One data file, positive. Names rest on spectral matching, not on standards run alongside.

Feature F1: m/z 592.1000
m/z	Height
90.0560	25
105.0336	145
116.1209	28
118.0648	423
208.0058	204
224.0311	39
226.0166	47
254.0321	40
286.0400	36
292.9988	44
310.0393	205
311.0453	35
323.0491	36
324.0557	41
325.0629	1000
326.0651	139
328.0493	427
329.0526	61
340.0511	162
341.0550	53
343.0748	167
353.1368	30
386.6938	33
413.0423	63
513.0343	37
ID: Unassigned. RT 1.4 min.

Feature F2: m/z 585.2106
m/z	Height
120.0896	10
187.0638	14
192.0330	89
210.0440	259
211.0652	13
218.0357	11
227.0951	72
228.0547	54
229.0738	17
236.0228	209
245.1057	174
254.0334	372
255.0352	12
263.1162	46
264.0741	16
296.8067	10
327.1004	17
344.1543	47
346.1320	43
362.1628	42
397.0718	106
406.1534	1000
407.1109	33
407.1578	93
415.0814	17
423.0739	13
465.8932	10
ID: Unassigned. RT 1.4 min.

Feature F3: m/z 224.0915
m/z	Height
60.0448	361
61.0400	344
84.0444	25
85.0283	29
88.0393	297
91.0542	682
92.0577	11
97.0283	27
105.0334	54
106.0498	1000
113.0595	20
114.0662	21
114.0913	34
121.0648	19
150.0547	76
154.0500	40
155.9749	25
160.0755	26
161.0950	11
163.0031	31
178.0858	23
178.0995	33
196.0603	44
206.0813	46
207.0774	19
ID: C11H13NO4, [M+H]+: O=C(Cc1ccccc1)NC(CO)C(=O)O or an isomer (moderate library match). RT 1.4 min.
Peaks: m/z 206.0813 C11H12NO3+ (H2O lost) | m/z 178.0858 C10H12NO2+ (CH2O2 lost) | m/z 160.0755 C10H10NO+ (CH2O2 + H2O lost) | m/z 106.0498 C3H8NO3+ (C8H6O lost) | m/z 91.0542 C7H7+ (C4H7NO4 lost) | m/z 88.0393 C3H6NO2+ (C8H8O2 lost) | m/z 60.0448 C2H6NO+ (C9H8O3 lost)

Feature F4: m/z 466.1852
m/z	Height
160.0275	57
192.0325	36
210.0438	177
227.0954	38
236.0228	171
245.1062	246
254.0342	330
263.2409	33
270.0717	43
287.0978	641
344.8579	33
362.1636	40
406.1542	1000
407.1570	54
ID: No annotation. RT 1.5 min.

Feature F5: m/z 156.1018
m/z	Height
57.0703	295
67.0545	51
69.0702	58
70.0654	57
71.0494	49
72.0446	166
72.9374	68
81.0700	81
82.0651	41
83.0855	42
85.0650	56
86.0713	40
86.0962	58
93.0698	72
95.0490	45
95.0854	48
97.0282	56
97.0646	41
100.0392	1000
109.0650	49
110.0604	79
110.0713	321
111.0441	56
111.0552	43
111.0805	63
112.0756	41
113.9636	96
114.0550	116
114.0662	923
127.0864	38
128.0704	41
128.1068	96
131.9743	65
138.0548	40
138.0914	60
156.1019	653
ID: The ion is C8H14NO2+. RT 1.5 min.
Peaks: m/z 156.1019 C8H14NO2+ precursor | m/z 138.0914 C8H12NO+ (H2O lost) | m/z 128.1068 C7H14NO+ (CO lost) | m/z 128.0704 C6H10NO2+ (C2H4 lost) | m/z 114.0550 C5H8NO2+ (C3H6 lost) | m/z 112.0756 C6H10NO+ (C2H4O lost) | m/z 111.0805 C7H11O+ (CH3NO lost) | m/z 111.0441 C6H7O2+ (C2H7N lost) | m/z 110.0604 C6H8NO+ (C2H6O lost) | m/z 109.0650 C7H9O+ (CH5NO lost) | m/z 100.0392 C4H6NO2+ (C4H8 lost) | m/z 97.0646 C6H9O+ (C2H5NO lost) | m/z 97.0282 C5H5O2+ (C3H9N lost) | m/z 95.0854 C7H11+ (CH3NO2 lost) | m/z 95.0490 C6H7O+ (C2H7NO lost) | m/z 93.0698 C7H9+ (CH5NO2 lost) | m/z 86.0962 C5H12N+ (C3H2O2 lost) | m/z 85.0650 C5H9O+ (C3H5NO lost) | m/z 83.0855 C6H11+ (C2H3NO2 lost) | m/z 82.0651 C5H8N+ (C3H6O2 lost) | m/z 81.0700 C6H9+ (C2H5NO2 lost) | m/z 72.0446 C3H6NO+ (C5H8O lost) | m/z 71.0494 C4H7O+ (C4H7NO lost) | m/z 70.0654 C4H8N+ (C4H6O2 lost) | m/z 69.0702 C5H9+ (C3H5NO2 lost) | m/z 67.0545 C5H7+ (C3H7NO2 lost) | m/z 57.0703 C4H9+ (C4H5NO2 lost)

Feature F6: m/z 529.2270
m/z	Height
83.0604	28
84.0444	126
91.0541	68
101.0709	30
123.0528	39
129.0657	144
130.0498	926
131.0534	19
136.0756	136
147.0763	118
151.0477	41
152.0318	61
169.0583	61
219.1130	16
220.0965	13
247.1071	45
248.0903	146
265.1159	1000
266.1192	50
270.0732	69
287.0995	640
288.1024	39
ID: The ion is C26H33N4O8+. Likely class: Carboxylic acids and derivatives. RT 1.5 min.
Peaks: m/z 287.0995 C10H15N4O6+ | m/z 248.0903 C11H12N4O3+• | m/z 247.1071 C13H15N2O3+ | m/z 147.0763 C5H11N2O3+ | m/z 136.0756 C8H10NO+ | m/z 130.0498 C5H8NO3+ | m/z 129.0657 C5H9N2O2+ | m/z 91.0541 C7H7+ | m/z 84.0444 C4H6NO+

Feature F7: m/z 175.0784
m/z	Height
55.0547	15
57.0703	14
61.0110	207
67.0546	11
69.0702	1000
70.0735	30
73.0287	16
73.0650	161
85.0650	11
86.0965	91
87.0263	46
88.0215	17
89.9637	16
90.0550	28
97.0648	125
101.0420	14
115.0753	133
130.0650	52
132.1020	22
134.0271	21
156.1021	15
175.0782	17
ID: The ion is C8H15O2S+. RT 1.6 min.
Peaks: m/z 175.0782 C8H15O2S+ precursor | m/z 115.0753 C6H11O2+ (C2H4S lost) | m/z 97.0648 C6H9O+ (C2H6OS lost) | m/z 87.0263 C4H7S+ (C4H8O2 lost) | m/z 73.0650 C4H9O+ (C4H6OS lost) | m/z 69.0702 C5H9+ (C3H6O2S lost) | m/z 61.0110 C2H5S+ (C6H10O2 lost)

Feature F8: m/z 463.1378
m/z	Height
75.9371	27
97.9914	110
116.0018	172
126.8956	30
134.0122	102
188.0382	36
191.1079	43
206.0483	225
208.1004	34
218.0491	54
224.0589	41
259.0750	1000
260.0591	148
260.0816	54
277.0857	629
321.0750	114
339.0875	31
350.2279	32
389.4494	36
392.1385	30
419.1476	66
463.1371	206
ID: Unassigned. RT 1.7 min.

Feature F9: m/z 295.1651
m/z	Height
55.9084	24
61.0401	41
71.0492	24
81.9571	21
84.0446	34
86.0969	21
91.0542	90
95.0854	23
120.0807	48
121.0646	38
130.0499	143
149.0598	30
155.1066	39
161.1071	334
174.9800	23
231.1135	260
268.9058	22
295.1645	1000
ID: The ion is C15H23N2O4+. RT 1.7 min.
Peaks: m/z 295.1645 C15H23N2O4+ precursor | m/z 231.1135 C13H15N2O2+ (C2H8O2 lost) | m/z 161.1071 C10H13N2+ (C5H10O4 lost) | m/z 155.1066 C9H15O2+ (C6H8N2O2 lost) | m/z 149.0598 C9H9O2+ (C6H14N2O2 lost) | m/z 130.0499 C5H8NO3+ (C10H15NO lost) | m/z 121.0646 C8H9O+ (C7H14N2O3 lost) | m/z 120.0807 C8H10N+ (C7H13NO4 lost) | m/z 95.0854 C7H11+ | m/z 91.0542 C7H7+ | m/z 86.0969 C5H12N+ | m/z 84.0446 C4H6NO+ | m/z 71.0492 C4H7O+

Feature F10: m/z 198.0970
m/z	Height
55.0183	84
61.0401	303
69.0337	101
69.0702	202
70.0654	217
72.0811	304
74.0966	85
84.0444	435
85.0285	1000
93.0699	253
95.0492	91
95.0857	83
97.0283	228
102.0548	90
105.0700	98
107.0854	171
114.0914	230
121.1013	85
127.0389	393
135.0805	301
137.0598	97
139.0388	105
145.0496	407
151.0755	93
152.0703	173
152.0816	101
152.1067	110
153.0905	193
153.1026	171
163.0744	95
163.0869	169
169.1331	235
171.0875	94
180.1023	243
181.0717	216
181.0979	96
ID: The ion is C6H16NO6+. RT 1.7 min.
Peaks: m/z 145.0496 C6H9O4+ (2 H2O + NH3 lost) | m/z 127.0389 C6H7O3+ (H9NO3 lost) | m/z 102.0548 C4H8NO2+ (C2H8O4 lost) | m/z 97.0283 C5H5O2+ (CH11NO4 lost) | m/z 85.0285 C4H5O2+ (C2H11NO4 lost) | m/z 84.0444 C4H6NO+ (C2H10O5 lost) | m/z 74.0966 C4H12N+ (C2H4O6 lost) | m/z 72.0811 C4H10N+ (C2H6O6 lost) | m/z 70.0654 C4H8N+ (C2H8O6 lost) | m/z 69.0702 C5H9+ (CH7NO6 lost) | m/z 69.0337 C4H5O+ (C2H11NO5 lost) | m/z 55.0183 C3H3O+ (C3H13NO5 lost)

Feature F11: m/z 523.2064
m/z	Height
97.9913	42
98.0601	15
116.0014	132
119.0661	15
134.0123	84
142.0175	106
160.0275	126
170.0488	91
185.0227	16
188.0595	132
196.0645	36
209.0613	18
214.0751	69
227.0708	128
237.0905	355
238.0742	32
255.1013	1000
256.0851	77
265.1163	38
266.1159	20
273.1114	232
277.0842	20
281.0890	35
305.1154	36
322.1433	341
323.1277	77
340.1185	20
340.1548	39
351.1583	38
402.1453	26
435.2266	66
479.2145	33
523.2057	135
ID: Unknown. RT 1.8 min.

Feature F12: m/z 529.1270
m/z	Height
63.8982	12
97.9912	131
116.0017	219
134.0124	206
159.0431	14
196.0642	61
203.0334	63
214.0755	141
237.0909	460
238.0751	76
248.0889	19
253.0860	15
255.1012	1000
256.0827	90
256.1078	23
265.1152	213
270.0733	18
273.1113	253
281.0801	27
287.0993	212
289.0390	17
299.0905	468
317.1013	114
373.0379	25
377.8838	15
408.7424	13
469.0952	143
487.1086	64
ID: No annotation. RT 1.8 min.

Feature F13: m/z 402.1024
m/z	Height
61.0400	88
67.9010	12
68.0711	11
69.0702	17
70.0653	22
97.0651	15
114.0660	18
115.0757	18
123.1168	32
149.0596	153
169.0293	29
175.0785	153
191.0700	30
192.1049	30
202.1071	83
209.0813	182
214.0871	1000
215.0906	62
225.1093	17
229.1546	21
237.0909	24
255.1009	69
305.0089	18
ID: Not annotated. RT 1.9 min.

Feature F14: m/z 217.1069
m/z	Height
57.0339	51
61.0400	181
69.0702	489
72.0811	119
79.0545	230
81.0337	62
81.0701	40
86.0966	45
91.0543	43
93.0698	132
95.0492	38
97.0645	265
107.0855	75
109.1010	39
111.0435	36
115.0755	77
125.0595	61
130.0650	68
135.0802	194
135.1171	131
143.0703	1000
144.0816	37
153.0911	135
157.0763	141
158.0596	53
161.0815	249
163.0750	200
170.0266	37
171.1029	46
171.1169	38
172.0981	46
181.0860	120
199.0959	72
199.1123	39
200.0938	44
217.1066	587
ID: Tentative composition C10H17O5+. RT 1.9 min.
Peaks: m/z 217.1066 C10H17O5+ precursor | m/z 199.0959 C10H15O4+ (H2O lost) | m/z 181.0860 C10H13O3+ (2 H2O lost) | m/z 163.0750 C10H11O2+ (3 H2O lost) | m/z 161.0815 C7H13O4+ (C3H4O lost) | m/z 153.0911 C9H13O2+ (CH2O2 + H2O lost) | m/z 143.0703 C7H11O3+ (C3H6O2 lost) | m/z 135.0802 C9H11O+ (CH6O4 lost) | m/z 125.0595 C7H9O2+ (C3H8O3 lost) | m/z 115.0755 C6H11O2+ (C4H6O3 lost) | m/z 107.0855 C8H11+ (C2H6O5 lost) | m/z 97.0645 C6H9O+ (C4H8O4 lost) | m/z 93.0698 C7H9+ (C3H8O5 lost) | m/z 91.0543 C7H7+ (C3H10O5 lost) | m/z 81.0701 C6H9+ (C4H8O5 lost) | m/z 81.0337 C5H5O+ (C5H12O4 lost) | m/z 79.0545 C6H7+ (C4H10O5 lost) | m/z 69.0702 C5H9+ (C5H8O5 lost) | m/z 57.0339 C3H5O+ (C7H12O4 lost)

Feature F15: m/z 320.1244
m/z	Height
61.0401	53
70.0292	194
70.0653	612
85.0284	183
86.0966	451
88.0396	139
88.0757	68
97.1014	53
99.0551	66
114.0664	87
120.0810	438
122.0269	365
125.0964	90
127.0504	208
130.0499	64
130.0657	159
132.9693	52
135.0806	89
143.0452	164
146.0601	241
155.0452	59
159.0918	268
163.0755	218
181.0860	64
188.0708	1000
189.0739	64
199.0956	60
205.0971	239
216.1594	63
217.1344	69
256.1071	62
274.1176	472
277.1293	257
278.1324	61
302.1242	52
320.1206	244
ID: Likely formula C15H17N3O5 ([M+H]+, ion C15H18N3O5+). RT 2.0 min.
Ranked candidates for C15H17N3O5 [M+H]+: aspartyltryptophan, NC(CC(=O)O)C(=O)NC(Cc1c[nH]c2ccccc12)C(=O)O, p=0.44 | not listed, p=0.56
Peaks: m/z 320.1206 C15H18N3O5+ precursor | m/z 274.1176 C14H16N3O3+ (CH2O2 lost) | m/z 256.1071 C14H14N3O2+ (CH2O2 + H2O lost) | m/z 217.1344 C13H17N2O+ (C2HNO4 lost) | m/z 205.0971 C11H13N2O2+ (C4H5NO3 lost) | m/z 199.0956 C10H15O4+ (C5H3N3O lost) | m/z 188.0708 C11H10NO2+ (C4H8N2O3 lost) | m/z 181.0860 C10H13O3+ (C5H5N3O2 lost) | m/z 163.0755 C10H11O2+ (C5H7N3O3 lost) | m/z 159.0918 C10H11N2+ (C5H7NO5 lost) | m/z 155.0452 C6H7N2O3+ (C9H11NO2 lost) | m/z 146.0601 C9H8NO+ (C6H10N2O4 lost) | m/z 143.0452 C5H7N2O3+ (C10H11NO2 lost) | m/z 135.0806 C9H11O+ (C6H7N3O4 lost) | m/z 130.0657 C9H8N+ (C6H10N2O5 lost) | m/z 130.0499 C5H8NO3+ (C10H10N2O2 lost) | m/z 127.0504 C5H7N2O2+ (C10H11NO3 lost) | m/z 125.0964 C8H13O+ (C7H5N3O4 lost) | m/z 120.0810 C8H10N+ | m/z 114.0664 C4H8N3O+ | m/z 99.0551 C4H7N2O+ | m/z 97.1014 C7H13+ | m/z 88.0757 C4H10NO+ | m/z 88.0396 C3H6NO2+ | m/z 86.0966 C5H12N+ | m/z 85.0284 C4H5O2+ | m/z 70.0653 C4H8N+ | m/z 70.0292 C3H4NO+

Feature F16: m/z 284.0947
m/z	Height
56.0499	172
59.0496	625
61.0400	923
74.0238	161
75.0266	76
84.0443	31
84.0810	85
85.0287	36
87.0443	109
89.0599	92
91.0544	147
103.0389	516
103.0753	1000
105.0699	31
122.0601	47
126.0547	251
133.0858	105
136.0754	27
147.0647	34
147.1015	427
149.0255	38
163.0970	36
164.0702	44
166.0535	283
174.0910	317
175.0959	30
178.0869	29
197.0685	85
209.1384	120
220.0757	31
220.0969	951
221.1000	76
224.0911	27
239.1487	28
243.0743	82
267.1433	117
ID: Likely formula C13H17NO4S ([M+H]+, ion C13H18NO4S+). RT 2.0 min.
Ranked candidates for C13H17NO4S [M+H]+: 4-methylsulfinyl-2-[(2-phenylacetyl)amino]butanoic acid, CS(=O)CCC(NC(=O)Cc1ccccc1)C(=O)O (in silico), p=0.13 | not listed, p=0.87
Peaks: m/z 220.0969 C12H14NO3+ (CH4OS lost) | m/z 174.0910 C11H12NO+ (C2H6O3S lost) | m/z 166.0535 C5H12NO3S+ (C8H6O lost) | m/z 164.0702 C9H10NO2+ (C4H8O2S lost) | m/z 147.1015 C7H15O3+ (C6H3NOS lost) | m/z 133.0858 C6H13O3+ (C7H5NOS lost) | m/z 126.0547 C6H8NO2+ (C7H10O2S lost) | m/z 122.0601 C7H8NO+ (C6H10O3S lost) | m/z 103.0753 C5H11O2+ (C8H7NO2S lost) | m/z 103.0389 C4H7O3+ (C9H11NOS lost) | m/z 91.0544 C7H7+ (C6H11NO4S lost) | m/z 89.0599 C4H9O2+ (C9H9NO2S lost) | m/z 87.0443 C4H7O2+ (C9H11NO2S lost) | m/z 84.0810 C5H10N+ | m/z 74.0238 C2H4NO2+ | m/z 59.0496 C3H7O+ | m/z 56.0499 C3H6N+

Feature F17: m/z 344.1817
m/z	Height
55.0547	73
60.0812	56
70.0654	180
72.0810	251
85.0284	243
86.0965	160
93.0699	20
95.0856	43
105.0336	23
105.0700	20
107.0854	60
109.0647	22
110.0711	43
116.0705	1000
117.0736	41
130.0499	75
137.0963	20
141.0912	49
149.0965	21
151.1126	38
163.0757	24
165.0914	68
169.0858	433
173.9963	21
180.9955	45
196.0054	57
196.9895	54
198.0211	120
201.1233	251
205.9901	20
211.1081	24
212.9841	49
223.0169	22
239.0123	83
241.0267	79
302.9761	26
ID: Likely formula C15H25N3O6 ([M+H]+, ion C15H26N3O6+). RT 2.0 min.
Peaks: m/z 201.1233 C9H17N2O3+ (C6H9NO3 lost) | m/z 169.0858 C9H13O3+ (C6H13N3O3 lost) | m/z 165.0914 C10H13O2+ (C5H13N3O4 lost) | m/z 141.0912 C8H13O2+ | m/z 130.0499 C5H8NO3+ | m/z 116.0705 C5H10NO2+ | m/z 110.0711 C5H8N3+ | m/z 107.0854 C8H11+ | m/z 95.0856 C7H11+ | m/z 86.0965 C5H12N+ | m/z 85.0284 C4H5O2+ | m/z 72.0810 C4H10N+ | m/z 70.0654 C4H8N+ | m/z 60.0812 C3H10N+ | m/z 55.0547 C4H7+

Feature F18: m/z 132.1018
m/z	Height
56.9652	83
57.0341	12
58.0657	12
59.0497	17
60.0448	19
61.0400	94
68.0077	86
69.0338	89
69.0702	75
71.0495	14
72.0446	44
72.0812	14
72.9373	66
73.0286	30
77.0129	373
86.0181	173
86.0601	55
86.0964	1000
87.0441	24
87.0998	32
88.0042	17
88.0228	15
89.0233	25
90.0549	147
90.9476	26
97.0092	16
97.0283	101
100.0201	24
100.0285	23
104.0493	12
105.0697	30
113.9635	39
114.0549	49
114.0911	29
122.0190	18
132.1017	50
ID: The ion is C6H14NO2+. RT 2.0 min.
Ranked candidates for C6H13NO2 [M+H]+: Norleucine, CCCCC(N)C(=O)O, p=0.07 | Isoleucine, CCC(C)C(N)C(=O)O, p=0.04 | Leucine, CC(C)CC(N)C(=O)O, p=0.03 | not listed, p=0.86
Peaks: m/z 132.1017 C6H14NO2+ precursor | m/z 90.0549 C3H8NO2+ (C3H6 lost) | m/z 86.0964 C5H12N+ (CH2O2 lost) | m/z 86.0601 C4H8NO+ (C2H6O lost) | m/z 72.0446 C3H6NO+ (C3H8O lost) | m/z 69.0702 C5H9+ (CH5NO2 lost) | m/z 69.0338 C4H5O+ (C2H9NO lost)

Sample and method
Organism or sample type: Homo sapiens
Instrument: Q Exactive
Preparation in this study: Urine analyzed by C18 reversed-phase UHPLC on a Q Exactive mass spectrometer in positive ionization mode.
Clinical group: type 1 diabetes
Material: urine
Method: C18 RP-UHPLC positive mode, Q Exactive
Data set: SEED Grants - - Urine
